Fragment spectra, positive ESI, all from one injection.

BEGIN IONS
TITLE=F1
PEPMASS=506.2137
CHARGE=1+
100.076 24 C5H10NO+
113.060 17 C6H9O2+
121.028 4 C7H5O2+
128.071 4 C6H10NO2+
163.108 3
176.071 19 C10H10NO2+
204.066 4
221.092 12 C11H13N2O3+
222.076 27 C11H12NO4+
229.155 6 C11H21N2O3+
240.123 13 C12H18NO4+
251.212 6 C15H27N2O+
279.207 3
303.156 3
348.156 25 C17H22N3O5+
349.160 3
366.166 100 C17H24N3O6+
367.170 11
470.193 4
488.203 22 C24H30N3O8+ (loss of H2O)
489.206 4
506.214 97 precursor
END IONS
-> Likely formula C24H31N3O9 ([M+H]+, ion C24H32N3O9+). Confidence 0.98. tR 4.7 min.
Chance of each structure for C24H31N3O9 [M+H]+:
10% CC1OC(c2ccccc2O)=NC1C(=O)NC(CCCCN(O)C(=O)C=CCCCC(=O)O)C(=O)O (in silico)
90% other

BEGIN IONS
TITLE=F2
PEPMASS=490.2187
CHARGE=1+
113.060 4 C6H9O2+
121.028 2
129.102 2
156.102 5 C8H14NO2+
176.071 6 C10H10NO2+
204.066 3 C11H10NO3+
206.118 3 C12H16NO2+
221.092 4 C11H13N2O3+
222.076 4 C11H12NO4+
224.128 72 C12H18NO3+
225.132 5
287.160 8 C13H23N2O5+
313.176 4 C15H25N2O5+
332.161 13 C17H22N3O4+
333.145 53 C17H21N2O5+
334.148 5
350.171 20 C17H24N3O5+
370.197 3
444.213 4 C23H30N3O6+ (loss of CH2O2)
472.208 22 C24H30N3O7+ (loss of H2O)
473.211 3
490.219 100 precursor
END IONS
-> Likely formula C24H31N3O8 ([M+H]+, ion C24H32N3O8+). Confidence 0.90. tR 4.7 min.

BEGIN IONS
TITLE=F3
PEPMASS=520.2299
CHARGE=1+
100.076 25 C5H10NO+
109.065 8 C7H9O+
127.075 4 C7H11O2+
128.071 7 C6H10NO2+
137.060 26 C8H9O2+
145.097 3 C6H13N2O2+
171.113 4 C8H15N2O2+
176.071 19 C10H10NO2+
204.066 4 C11H10NO3+
221.092 13 C11H13N2O3+
222.076 34 C11H12NO4+
254.139 11 C13H20NO4+
317.172 4 C14H25N2O6+
348.156 33 C17H22N3O5+
349.159 5
366.166 63 C17H24N3O6+
367.170 7
375.155 3 C19H23N2O6+
484.208 4 C25H30N3O7+ (loss of 2 H2O)
502.219 19 C25H32N3O8+ (loss of H2O)
503.223 3
520.230 100 precursor
END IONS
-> Likely formula C25H33N3O9 ([M+H]+, ion C25H34N3O9+). Confidence 0.99. tR 4.9 min.
Chance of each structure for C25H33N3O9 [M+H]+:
10% CC1OC(c2ccccc2O)=NC1C(=O)NC(CCCCN(O)C(=O)C=CCCCCC(=O)O)C(=O)O (in silico)
90% other

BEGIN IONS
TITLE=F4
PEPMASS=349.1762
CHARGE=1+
101.060 2
113.060 2
115.076 1
120.081 45
121.084 3
123.080 2
125.096 1
127.075 2
132.102 100 C6H14NO2+
133.105 3
135.117 1
149.133 1
162.092 7 C10H12NO+
169.086 3
172.076 1
190.086 55 C11H12NO2+
191.090 2
195.138 4 C12H19O2+
277.217 2
295.227 1
END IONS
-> Likely formula C18H24N2O5 ([M+H]+, ion C18H25N2O5+). Likely class: Carboxylic acids and derivatives. Confidence 0.94. tR 4.9 min.

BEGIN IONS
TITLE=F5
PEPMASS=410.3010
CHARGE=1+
115.075 1
123.081 1
138.128 43 C9H16N+
139.131 3
154.159 8 C10H20N+
166.123 1
251.212 32 C15H27N2O+
252.215 3
279.207 6 C16H27N2O2+
280.210 1
297.217 4 C16H29N2O3+
298.221 1
313.249 36 C17H33N2O3+ (loss of C5H7NO)
314.252 5
410.302 100 precursor
END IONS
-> Likely formula C22H39N3O4 ([M+H]+, ion C22H40N3O4+). Confidence 0.90. tR 5.0 min.

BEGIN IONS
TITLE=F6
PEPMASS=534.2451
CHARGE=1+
100.076 27 C5H10NO+
121.029 3
123.080 18 C8H11O+
128.071 4 C6H10NO2+
141.091 3 C8H13O2+
145.097 3 C6H13N2O2+
151.076 19 C9H11O2+
171.113 3 C8H15N2O2+
176.071 19 C10H10NO2+
204.066 4 C11H10NO3+
221.092 13 C11H13N2O3+
222.076 29 C11H12NO4+
268.155 11 C14H22NO4+
331.187 3 C15H27N2O6+
348.156 39 C17H22N3O5+
349.159 4
366.166 68 C17H24N3O6+
367.170 7
498.224 6 C26H32N3O7+ (loss of 2 H2O)
516.234 16 C26H34N3O8+ (loss of H2O)
517.236 2
534.245 100 precursor
END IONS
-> Likely formula C26H35N3O9 ([M+H]+, ion C26H36N3O9+). Likely class: Carboxylic acids and derivatives. Confidence 0.98. tR 5.2 min.

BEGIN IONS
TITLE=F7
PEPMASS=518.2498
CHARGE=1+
123.081 5 C8H11O+
151.076 6 C9H11O2+
156.102 3
176.071 3 C10H10NO2+
204.065 2
221.093 3
222.076 4 C11H12NO4+
234.149 10 C14H20NO2+
252.160 81 C14H22NO3+
253.163 7
315.192 5 C15H27N2O5+
332.161 9 C17H22N3O4+
333.145 29 C17H21N2O5+
334.149 2
341.207 3
350.172 16 C17H24N3O5+
351.174 2
398.228 2
472.245 4 C25H34N3O6+ (loss of CH2O2)
500.240 18 C26H34N3O7+ (loss of H2O)
501.244 3
518.250 100 precursor
END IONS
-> Likely formula C26H35N3O8 ([M+H]+, ion C26H36N3O8+). Confidence 0.94. tR 5.3 min.

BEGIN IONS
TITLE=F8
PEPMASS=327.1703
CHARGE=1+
125.096 97 C8H13O+
126.100 5
130.065 8 C9H8N+
157.076 100 C10H9N2+
158.080 5
159.092 84 C10H11N2+
160.076 4
160.095 4
168.081 4
184.076 3
185.071 75 C11H9N2O+
186.075 5
200.143 3
210.092 3
238.159 14 C17H20N+ (loss of C2H3NO3)
239.082 3
240.175 5 C17H22N+ (loss of C2HNO3)
254.154 19 C17H20NO+ (loss of C2H3NO2)
265.170 3
283.181 69 C18H23N2O+ (loss of CO2)
284.184 8
309.160 12 C19H21N2O2+ (loss of H2O)
END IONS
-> Likely formula C19H22N2O3 ([M+H]+, ion C19H23N2O3+). Confidence 0.87. tR 5.7 min.

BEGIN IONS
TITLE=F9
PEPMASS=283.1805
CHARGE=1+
107.086 4 C8H11+
111.081 3
123.081 10 C8H11O+
125.096 99 C8H13O+
126.100 4
137.096 4 C9H13O+
159.092 100 C10H11N2+
160.076 4 C10H10NO+
160.095 6
168.081 4 C12H10N+
169.086 4
184.076 3
185.071 5 C11H9N2O+ (loss of C7H14)
210.092 3
219.175 4
225.113 3
237.185 4
238.160 11 C17H20N+ (loss of CH3NO)
239.149 4
240.175 5 C17H22N+ (loss of HNCO)
254.154 17 C17H20NO+ (loss of CH3N)
283.181 60 precursor
END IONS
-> Best ion formula, uncertain: C18H23N2O+. Confidence 0.84. tR 5.7 min.

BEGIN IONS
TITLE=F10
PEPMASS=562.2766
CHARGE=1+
100.076 37 C5H10NO+
105.070 4
107.086 7 C8H11+
109.101 11 C8H13+
121.029 5 C7H5O2+
128.071 4 C6H10NO2+
133.101 30 C10H13+
145.097 4 C6H13N2O2+
151.112 18 C10H15O+
171.113 4
176.071 26 C10H10NO2+
204.066 4 C11H10NO3+
221.093 17 C11H13N2O3+
222.076 36 C11H12NO4+
296.186 6 C16H26NO4+
348.156 57 C17H22N3O5+
349.160 7
366.167 96 C17H24N3O6+
367.170 10
526.256 5 C28H36N3O7+ (loss of 2 H2O)
544.266 19 C28H38N3O8+ (loss of H2O)
562.277 100 precursor
END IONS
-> Likely formula C28H39N3O9 ([M+H]+, ion C28H40N3O9+). Confidence 0.97. tR 5.8 min.

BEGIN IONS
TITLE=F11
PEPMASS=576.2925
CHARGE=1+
100.076 41 C5H10NO+
105.070 5 C8H9+
119.086 4
123.080 5 C8H11O+
123.117 8 C9H15+
128.071 4
147.117 24 C11H15+
165.127 14 C11H17O+
171.113 6 C8H15N2O2+
176.071 17 C10H10NO2+
204.066 7 C11H10NO3+
221.092 14 C11H13N2O3+
222.076 39 C11H12NO4+
310.202 4
348.136 3
348.156 50 C17H22N3O5+
349.159 6
366.167 100 C17H24N3O6+
367.170 13
540.271 5 C29H38N3O7+ (loss of 2 H2O)
558.282 13 C29H40N3O8+ (loss of H2O)
576.292 89 precursor
END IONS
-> Likely formula C29H41N3O9 ([M+H]+, ion C29H42N3O9+). Confidence 0.97. tR 6.2 min.

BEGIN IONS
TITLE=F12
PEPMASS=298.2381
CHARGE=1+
107.086 5 C8H11+
109.101 3 C8H13+
111.081 1
113.060 1
118.086 100 C5H12NO2+
119.090 3
121.101 8 C9H13+
123.080 2
123.117 1 C9H15+
135.117 2 C10H15+
163.148 14 C12H19+
164.152 2
181.159 2 C12H21O+
252.233 9 C16H30NO+ (loss of CH2O2)
253.236 1
298.238 19 precursor
END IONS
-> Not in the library, but it fragments like FA 18:1 amide of valine offset by -84.0939 = -C6H12. So [M+H]+ of C17H31NO3. Suggests C6H12 fewer (shorter chain). The formula is firmer than the structure. tR 7.2 min.

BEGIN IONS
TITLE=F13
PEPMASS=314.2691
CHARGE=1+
101.060 8 C5H9O2+
109.065 6 C7H9O+
109.101 100 C8H13+
110.105 6
111.044 7 C6H7O2+
111.117 12 C8H15+
113.060 10 C6H9O2+
121.101 7 C9H13+
123.081 13 C8H11O+
123.117 46 C9H15+
137.096 7 C9H13O+
137.133 21 C10H17+
151.148 15 C11H19+
165.164 8 C12H21+
169.086 13 C9H13O3+
221.226 7 C16H29+ (loss of C2H7NO3)
239.237 44 C16H31O+ (loss of C2H5NO2)
249.866 10
268.097 6
268.264 6 C17H34NO+ (loss of CH2O2)
279.232 10 C18H31O2+ (loss of H2O + NH3)
314.270 7 precursor
END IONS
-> Composition C18H36NO3+; not identified further. Confidence 1.00. tR 8.0 min.

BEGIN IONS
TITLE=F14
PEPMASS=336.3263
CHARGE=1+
107.086 10 C8H11+
109.101 40 C8H13+
111.117 15 C8H15+
114.092 10 C6H12NO+
115.076 11
121.101 21 C9H13+
123.081 15 C8H11O+
123.117 28 C9H15+
133.101 11 C10H13+
135.117 20 C10H15+
137.133 18 C10H17+
147.117 14 C11H15+
149.133 16 C11H17+
161.133 12 C12H17+
163.148 11 C12H19+
175.148 12 C13H19+
295.116 32
295.152 9
301.289 46 C22H37+ (loss of H2O + NH3)
319.300 100 C22H39O+ (loss of NH3)
320.303 12
336.327 25 precursor
END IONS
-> Composition C22H42NO+; not identified further. Confidence 0.96. tR 8.6 min.

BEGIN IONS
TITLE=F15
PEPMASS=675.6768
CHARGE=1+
100.076 7 C5H10NO+
109.101 10 C8H13+
111.081 7 C7H11O+
111.117 17 C8H15+
114.091 9 C6H12NO+
121.101 10 C9H13+
123.117 8 C9H15+
125.097 5 C8H13O+
128.107 9 C7H14NO+
135.117 16 C10H15+
137.133 6 C10H17+
149.133 12 C11H17+
151.148 5 C11H19+
163.148 8 C12H19+
177.164 8 C13H21+
191.179 6 C14H23+
303.305 41 C22H39+
314.679 5
321.316 51 C22H41O+
322.319 7
338.342 100 C22H44NO+
339.346 13
END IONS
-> Composition C44H87N2O2+; not identified further. Confidence 0.90. tR 8.9 min.

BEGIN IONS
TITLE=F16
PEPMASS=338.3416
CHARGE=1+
100.076 11 C5H10NO+
107.086 9 C8H11+
109.101 25 C8H13+
111.081 13 C7H11O+
111.117 26 C8H15+
114.092 17 C6H12NO+
121.101 22 C9H13+
123.117 18 C9H15+
125.096 10 C8H13O+
125.133 9 C9H17+
128.107 15 C7H14NO+
135.117 31 C10H15+
137.133 8 C10H17+
139.112 11 C9H15O+
142.123 9 C8H16NO+
149.133 25 C11H17+
153.128 8 C10H17O+
163.148 14 C12H19+
177.164 11 C13H21+
303.305 53 C22H39+ (loss of H2O + NH3)
321.316 50 C22H41O+ (loss of NH3)
338.342 100 precursor
END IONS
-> Composition C22H44NO+; not identified further. May be an in-source fragment. Confidence 1.00. tR 8.9 min.

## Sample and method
Organism or sample type: Mycobacterium sp. BK086
Acquired on: Q Exactive
Sample: method: C18 reverse phase, positive mode, Q Exactive; medium: R2A; extract: methanol-water (1:1); strain: Mycobacterium sp. BK086; material: culture supernatant
Project: Populus trees 153 microbial isolates
